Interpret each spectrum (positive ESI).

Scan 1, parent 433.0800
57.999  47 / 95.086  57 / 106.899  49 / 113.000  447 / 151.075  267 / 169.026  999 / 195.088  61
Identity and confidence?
No confident match or formula. tR 455 s.

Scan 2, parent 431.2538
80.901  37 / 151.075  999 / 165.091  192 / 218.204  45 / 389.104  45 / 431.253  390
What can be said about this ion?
Composition C24H35N2O5+; not identified further. tR 455 s.
Peak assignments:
431.253 C24H35N2O5+ precursor
165.091 C10H13O2+
151.075 C9H11O2+

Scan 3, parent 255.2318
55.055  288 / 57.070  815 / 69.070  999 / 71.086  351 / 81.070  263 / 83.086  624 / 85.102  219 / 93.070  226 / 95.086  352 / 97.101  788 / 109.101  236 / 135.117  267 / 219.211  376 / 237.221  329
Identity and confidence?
Composition C16H31O2+; not identified further. tR 458 s.
Peak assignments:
237.221 C16H29O+ (loss of H2O)
219.211 C16H27+ (loss of 2 H2O)
135.117 C10H15+ (loss of C6H16O2)
109.101 C8H13+ (loss of C8H18O2)
97.101 C7H13+ (loss of C9H18O2)
95.086 C7H11+ (loss of C9H20O2)
93.070 C7H9+ (loss of C9H22O2)
85.102 C6H13+ (loss of C10H18O2)
83.086 C6H11+ (loss of C10H20O2)
81.070 C6H9+ (loss of C10H22O2)
71.086 C5H11+ (loss of C11H20O2)
69.070 C5H9+ (loss of C11H22O2)
57.070 C4H9+ (loss of C12H22O2)
55.055 C4H7+

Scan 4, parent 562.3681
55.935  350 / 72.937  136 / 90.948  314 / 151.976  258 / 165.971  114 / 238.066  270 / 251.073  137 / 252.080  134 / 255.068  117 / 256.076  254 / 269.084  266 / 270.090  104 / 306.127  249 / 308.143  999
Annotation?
No annotation. tR 460 s.

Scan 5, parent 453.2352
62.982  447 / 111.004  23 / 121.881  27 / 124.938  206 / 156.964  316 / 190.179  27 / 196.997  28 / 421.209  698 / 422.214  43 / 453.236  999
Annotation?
No confident match or formula. tR 461 s.

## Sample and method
Organism or sample type: Mus musculus
Acquired on: Q Exactive
Method: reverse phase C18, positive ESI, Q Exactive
Extract: methanol-water (1:1)
Material: colon
Data set: ABX 3D Mouse Plates 1-16
